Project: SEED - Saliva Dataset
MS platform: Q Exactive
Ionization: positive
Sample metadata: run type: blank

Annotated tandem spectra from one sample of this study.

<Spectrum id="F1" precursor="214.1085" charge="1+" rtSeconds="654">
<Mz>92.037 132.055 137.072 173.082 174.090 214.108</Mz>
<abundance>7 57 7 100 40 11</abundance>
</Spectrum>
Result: Composition C11H12N5+; not identified further.

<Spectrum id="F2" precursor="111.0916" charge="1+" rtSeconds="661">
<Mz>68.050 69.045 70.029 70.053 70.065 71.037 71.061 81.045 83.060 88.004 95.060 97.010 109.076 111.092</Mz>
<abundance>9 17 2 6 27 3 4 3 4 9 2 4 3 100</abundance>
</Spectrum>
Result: Composition C6H11N2+; not identified further.

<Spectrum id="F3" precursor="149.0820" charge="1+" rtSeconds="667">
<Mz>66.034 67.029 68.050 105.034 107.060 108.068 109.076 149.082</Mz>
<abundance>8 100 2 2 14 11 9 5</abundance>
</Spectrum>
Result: Ion C7H9N4+, likely [M+H]+ of C7H8N4; structure open.
Ranked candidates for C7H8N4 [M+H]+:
  (2,6-dimethylpyrimidin-4-yl)cyanamide, Cc1cc(NC#N)nc(C)n1, p=0.39
  (4,6-Dimethylpyrimidin-2-yl)cyanamide, Cc1cc(C)nc(NC#N)n1, p=0.28
  5,7-dimethyl-[1,2,4]triazolo[1,5-a]pyrimidine, Cc1cc(C)n2ncnc2n1, p=0.06
  none of these, p=0.27

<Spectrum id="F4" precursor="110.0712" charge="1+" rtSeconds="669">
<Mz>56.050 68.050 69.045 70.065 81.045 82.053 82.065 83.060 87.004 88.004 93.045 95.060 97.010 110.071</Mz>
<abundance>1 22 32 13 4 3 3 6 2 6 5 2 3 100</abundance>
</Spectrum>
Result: Composition C5H8N3+; not identified further.

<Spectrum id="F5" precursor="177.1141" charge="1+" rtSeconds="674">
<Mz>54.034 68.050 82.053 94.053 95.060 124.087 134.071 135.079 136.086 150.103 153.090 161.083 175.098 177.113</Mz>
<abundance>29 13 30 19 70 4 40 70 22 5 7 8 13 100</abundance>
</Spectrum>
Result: Composition C9H13N4+; not identified further.

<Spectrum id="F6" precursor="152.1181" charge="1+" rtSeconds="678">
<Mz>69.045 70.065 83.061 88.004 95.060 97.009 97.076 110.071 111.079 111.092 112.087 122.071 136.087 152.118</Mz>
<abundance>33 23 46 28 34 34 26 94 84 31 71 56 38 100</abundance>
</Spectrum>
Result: Composition C8H14N3+; not identified further.

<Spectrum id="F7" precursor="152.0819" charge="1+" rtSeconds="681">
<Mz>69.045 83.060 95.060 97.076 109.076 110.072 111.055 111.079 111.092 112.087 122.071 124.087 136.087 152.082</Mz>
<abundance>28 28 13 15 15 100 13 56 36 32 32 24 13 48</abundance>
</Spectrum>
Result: Composition C7H10N3O+; not identified further.

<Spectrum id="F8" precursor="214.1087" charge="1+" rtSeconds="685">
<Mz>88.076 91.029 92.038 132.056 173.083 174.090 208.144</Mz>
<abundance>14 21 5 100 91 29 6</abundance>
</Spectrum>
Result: Composition C11H12N5+; not identified further.
